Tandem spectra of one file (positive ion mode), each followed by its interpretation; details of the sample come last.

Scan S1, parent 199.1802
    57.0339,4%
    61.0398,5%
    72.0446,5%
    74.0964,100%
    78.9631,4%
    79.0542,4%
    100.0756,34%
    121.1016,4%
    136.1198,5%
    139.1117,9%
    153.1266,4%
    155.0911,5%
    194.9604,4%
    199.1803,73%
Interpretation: Ion C11H23N2O+, likely [M+H]+ of C11H22N2O; structure open. Class: Organic carbonic acids and derivatives. Confidence 0.92. RT = 691 s.
Peak assignments: 199.1803: precursor; 153.1266: C10H17O+ (CH6N2 lost); 139.1117: C9H15O+ (C2H8N2 lost); 121.1016: C9H13+ (C2H10N2O lost); 100.0756: C5H10NO+ (C6H13N lost); 74.0964: C4H12N+; 72.0446: C3H6NO+
Structure candidates for C11H22N2O [M+H]+, most likely first: 3-cyclohexyl-1,1-diethylurea, CCN(CC)C(=O)NC1CCCCC1: 0.20; other: 0.80

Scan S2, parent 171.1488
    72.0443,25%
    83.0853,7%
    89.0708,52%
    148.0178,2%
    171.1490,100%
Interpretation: Ion C9H19N2O+, likely [M+H]+ of C9H18N2O; structure open. Confidence 0.90. RT = 703 s.
Peak assignments: 171.1490: precursor; 89.0708: C3H9N2O+ (C6H10 lost); 83.0853: C6H11+ (C3H8N2O lost); 72.0443: C3H6NO+ (C6H13N lost)
Structure candidates for C9H18N2O [M+H]+, most likely first: 3-Cyclohexyl-1,1-dimethylurea, CN(C)C(=O)NC1CCCCC1: 0.28; other: 0.72

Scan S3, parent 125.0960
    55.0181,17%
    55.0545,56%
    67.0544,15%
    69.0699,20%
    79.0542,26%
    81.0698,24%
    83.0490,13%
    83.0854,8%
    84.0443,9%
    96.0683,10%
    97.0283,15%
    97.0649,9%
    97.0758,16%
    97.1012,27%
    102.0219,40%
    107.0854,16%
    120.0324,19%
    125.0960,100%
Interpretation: The ion is C8H13O+. Confidence 1.00. RT = 721 s.
Peak assignments: 125.0960: precursor; 107.0854: C8H11+ (H2O lost); 97.1012: C7H13+ (CO lost); 97.0649: C6H9O+ (C2H4 lost); 83.0854: C6H11+ (C2H2O lost); 83.0490: C5H7O+ (C3H6 lost); 81.0698: C6H9+ (C2H4O lost); 79.0542: C6H7+ (C2H6O lost); 69.0699: C5H9+ (C3H4O lost); 67.0544: C5H7+ (C3H6O lost); 55.0545: C4H7+ (C4H6O lost); 55.0181: C3H3O+ (C5H10 lost)

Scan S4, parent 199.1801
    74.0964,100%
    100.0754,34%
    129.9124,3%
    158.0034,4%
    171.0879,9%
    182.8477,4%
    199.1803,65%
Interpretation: Ion C11H23N2O+, likely [M+H]+ of C11H22N2O; structure open. Class: Organic carbonic acids and derivatives. Confidence 0.98. RT = 706 s.
Peak assignments: 199.1803: precursor; 100.0754: C5H10NO+ (C6H13N lost); 74.0964: C4H12N+
Structure candidates for C11H22N2O [M+H]+, most likely first: 3-cyclohexyl-1,1-diethylurea, CCN(CC)C(=O)NC1CCCCC1: 0.20; 3-(cyclopentylmethyl)-1,1-diethylurea, CCN(CC)C(=O)NCC1CCCC1: 0.04; other: 0.76

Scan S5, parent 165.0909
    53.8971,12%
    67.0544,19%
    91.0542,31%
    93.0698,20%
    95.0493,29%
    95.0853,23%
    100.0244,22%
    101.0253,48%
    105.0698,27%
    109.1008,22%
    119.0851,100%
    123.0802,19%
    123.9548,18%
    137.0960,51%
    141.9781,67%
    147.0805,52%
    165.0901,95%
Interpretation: The ion is C10H13O2+. Confidence 1.00. RT = 700 s.
Peak assignments: 165.0901: precursor; 147.0805: C10H11O+ (H2O lost); 137.0960: C9H13O+ (CO lost); 123.0802: C8H11O+ (C2H2O lost); 119.0851: C9H11+ (CH2O2 lost); 109.1008: C8H13+ (C2O2 lost); 105.0698: C8H9+ (C2H4O2 lost); 95.0853: C7H11+ (C3H2O2 lost); 95.0493: C6H7O+ (C4H6O lost); 93.0698: C7H9+ (C3H4O2 lost); 91.0542: C7H7+ (C3H6O2 lost); 67.0544: C5H7+ (C5H6O2 lost)

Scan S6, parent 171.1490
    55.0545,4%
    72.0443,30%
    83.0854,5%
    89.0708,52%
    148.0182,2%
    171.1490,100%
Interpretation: Ion C9H19N2O+, likely [M+H]+ of C9H18N2O; structure open. Confidence 0.90. RT = 697 s.
Peak assignments: 171.1490: precursor; 89.0708: C3H9N2O+ (C6H10 lost); 83.0854: C6H11+ (C3H8N2O lost); 72.0443: C3H6NO+ (C6H13N lost); 55.0545: C4H7+
Structure candidates for C9H18N2O [M+H]+, most likely first: 3-Cyclohexyl-1,1-dimethylurea, CN(C)C(=O)NC1CCCCC1: 0.28; other: 0.72

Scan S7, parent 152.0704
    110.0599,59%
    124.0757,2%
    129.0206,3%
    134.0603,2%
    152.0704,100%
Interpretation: The ion is C8H10NO2+. Confidence 1.00. RT = 721 s.
Peak assignments: 152.0704: precursor; 110.0599: C6H8NO+ (C2H2O lost)

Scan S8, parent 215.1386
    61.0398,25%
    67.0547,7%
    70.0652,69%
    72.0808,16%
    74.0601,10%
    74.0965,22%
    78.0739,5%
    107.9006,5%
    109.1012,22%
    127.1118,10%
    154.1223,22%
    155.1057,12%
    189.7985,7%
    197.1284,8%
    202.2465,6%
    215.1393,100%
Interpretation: Ion C10H19N2O3+, likely [M+H]+ of C10H18N2O3; structure open. Confidence 0.99. RT = 692 s.
Peak assignments: 215.1393: precursor; 197.1284: C10H17N2O2+ (H2O lost); 155.1057: C9H15O2+ (CH4N2O lost); 154.1223: C9H16NO+ (CH3NO2 lost); 127.1118: C8H15O+ (C2H4N2O2 lost); 109.1012: C8H13+; 74.0965: C4H12N+; 74.0601: C3H8NO+; 72.0808: C4H10N+; 70.0652: C4H8N+; 67.0547: C5H7+
Structure candidates for C10H18N2O3 [M+H]+, most likely first: Dethiobiotin, CC1NC(=O)NC1CCCCCC(=O)O: 0.22; other: 0.78

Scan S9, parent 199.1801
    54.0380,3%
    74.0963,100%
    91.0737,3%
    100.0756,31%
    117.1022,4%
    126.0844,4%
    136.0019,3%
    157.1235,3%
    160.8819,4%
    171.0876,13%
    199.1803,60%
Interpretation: Ion C11H23N2O+, likely [M+H]+ of C11H22N2O; structure open. Class: Organic carbonic acids and derivatives. Confidence 0.97. RT = 712 s.
Peak assignments: 199.1803: precursor; 100.0756: C5H10NO+ (C6H13N lost); 74.0963: C4H12N+
Structure candidates for C11H22N2O [M+H]+, most likely first: 3-cyclohexyl-1,1-diethylurea, CCN(CC)C(=O)NC1CCCCC1: 0.20; 3-(cyclopentylmethyl)-1,1-diethylurea, CCN(CC)C(=O)NCC1CCCC1: 0.04; other: 0.76

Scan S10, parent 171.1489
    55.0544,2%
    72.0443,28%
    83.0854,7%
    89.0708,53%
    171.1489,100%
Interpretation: Ion C9H19N2O+, likely [M+H]+ of C9H18N2O; structure open. Confidence 0.91. RT = 716 s.
Peak assignments: 171.1489: precursor; 89.0708: C3H9N2O+ (C6H10 lost); 83.0854: C6H11+ (C3H8N2O lost); 72.0443: C3H6NO+ (C6H13N lost)
Structure candidates for C9H18N2O [M+H]+, most likely first: 3-Cyclohexyl-1,1-dimethylurea, CN(C)C(=O)NC1CCCCC1: 0.28; other: 0.72

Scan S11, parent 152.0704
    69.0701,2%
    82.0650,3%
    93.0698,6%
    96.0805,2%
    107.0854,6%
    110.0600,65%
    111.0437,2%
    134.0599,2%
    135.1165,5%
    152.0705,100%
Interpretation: The ion is C8H10NO2+. Confidence 1.00. RT = 689 s.
Peak assignments: 152.0705: precursor; 110.0600: C6H8NO+ (C2H2O lost); 93.0698: C7H9+ (CHNO2 lost); 82.0650: C5H8N+ (C3H2O2 lost)

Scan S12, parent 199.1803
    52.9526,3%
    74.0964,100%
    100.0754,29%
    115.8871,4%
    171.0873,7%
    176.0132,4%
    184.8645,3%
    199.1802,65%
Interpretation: Ion C11H23N2O+, likely [M+H]+ of C11H22N2O; structure open. Class: Organic carbonic acids and derivatives. Confidence 0.98. RT = 698 s.
Peak assignments: 199.1802: precursor; 100.0754: C5H10NO+ (C6H13N lost); 74.0964: C4H12N+
Structure candidates for C11H22N2O [M+H]+, most likely first: 3-cyclohexyl-1,1-diethylurea, CCN(CC)C(=O)NC1CCCCC1: 0.20; 3-(cyclopentylmethyl)-1,1-diethylurea, CCN(CC)C(=O)NCC1CCCC1: 0.04; other: 0.76

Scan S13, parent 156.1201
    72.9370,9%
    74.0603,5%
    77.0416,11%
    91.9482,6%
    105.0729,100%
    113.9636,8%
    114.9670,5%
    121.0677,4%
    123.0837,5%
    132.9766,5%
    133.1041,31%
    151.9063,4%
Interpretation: Not annotated. RT = 718 s

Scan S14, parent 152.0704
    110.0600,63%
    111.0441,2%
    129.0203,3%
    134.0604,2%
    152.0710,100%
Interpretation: The ion is C8H10NO2+. Confidence 1.00. RT = 714 s.
Peak assignments: 152.0710: precursor; 110.0600: C6H8NO+ (C2H2O lost)

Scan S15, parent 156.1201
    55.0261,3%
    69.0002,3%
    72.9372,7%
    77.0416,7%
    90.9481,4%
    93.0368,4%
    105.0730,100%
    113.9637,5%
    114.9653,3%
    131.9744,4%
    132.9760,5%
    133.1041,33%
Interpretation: No confident match or formula. RT = 726 s

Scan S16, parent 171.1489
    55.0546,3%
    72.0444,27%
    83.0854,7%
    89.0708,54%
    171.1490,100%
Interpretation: Ion C9H19N2O+, likely [M+H]+ of C9H18N2O; structure open. Confidence 0.90. RT = 691 s.
Peak assignments: 171.1490: precursor; 89.0708: C3H9N2O+ (C6H10 lost); 83.0854: C6H11+ (C3H8N2O lost); 72.0444: C3H6NO+ (C6H13N lost); 55.0546: C4H7+
Structure candidates for C9H18N2O [M+H]+, most likely first: 3-Cyclohexyl-1,1-dimethylurea, CN(C)C(=O)NC1CCCCC1: 0.28; other: 0.72

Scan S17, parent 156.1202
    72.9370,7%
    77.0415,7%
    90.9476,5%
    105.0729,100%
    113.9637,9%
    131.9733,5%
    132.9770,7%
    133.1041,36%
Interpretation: No confident match or formula. RT = 693 s

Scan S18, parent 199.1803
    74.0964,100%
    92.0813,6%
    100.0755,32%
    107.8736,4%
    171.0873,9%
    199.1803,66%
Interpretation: Ion C11H23N2O+, likely [M+H]+ of C11H22N2O; structure open. Class: Organic carbonic acids and derivatives. Confidence 0.98. RT = 720 s.
Peak assignments: 199.1803: precursor; 100.0755: C5H10NO+ (C6H13N lost); 74.0964: C4H12N+
Structure candidates for C11H22N2O [M+H]+, most likely first: 3-cyclohexyl-1,1-diethylurea, CCN(CC)C(=O)NC1CCCCC1: 0.20; 3-(cyclopentylmethyl)-1,1-diethylurea, CCN(CC)C(=O)NCC1CCCC1: 0.04; other: 0.76

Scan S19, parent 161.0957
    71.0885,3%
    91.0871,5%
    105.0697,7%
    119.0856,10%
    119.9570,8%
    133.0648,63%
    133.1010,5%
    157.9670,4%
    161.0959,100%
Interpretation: The ion is C11H13O+. Confidence 1.00. RT = 713 s.
Peak assignments: 161.0959: precursor; 133.1010: C10H13+ (CO lost); 133.0648: C9H9O+ (C2H4 lost); 119.0856: C9H11+ (C2H2O lost); 105.0697: C8H9+ (C3H4O lost)
Structure candidates for C11H14O2 [M+H-H2O]+, most likely first: Ethyl 3-phenylpropionate, CCOC(=O)CCc1ccccc1: 0.15; 1-[4-(1-hydroxypropyl)phenyl]ethanone, CCC(O)c1ccc(C(C)=O)cc1: 0.05; 3-(4-ethylphenyl)propanoic Acid, CCc1ccc(CCC(=O)O)cc1: 0.03; other: 0.77

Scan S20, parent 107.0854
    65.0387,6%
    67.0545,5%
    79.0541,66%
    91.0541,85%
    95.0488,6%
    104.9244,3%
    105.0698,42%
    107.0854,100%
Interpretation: The ion is C8H11+. Confidence 1.00. RT = 721 s.
Peak assignments: 107.0854: precursor; 91.0541: C7H7+ (CH4 lost); 79.0541: C6H7+ (C2H4 lost); 67.0545: C5H7+ (C3H4 lost); 65.0387: C5H5+ (C3H6 lost)

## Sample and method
Organism: Homo sapiens
Material: breast milk
Method: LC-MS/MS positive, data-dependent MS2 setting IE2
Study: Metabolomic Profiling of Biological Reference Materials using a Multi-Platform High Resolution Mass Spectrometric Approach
Tags: Metabolomics, Biofluid
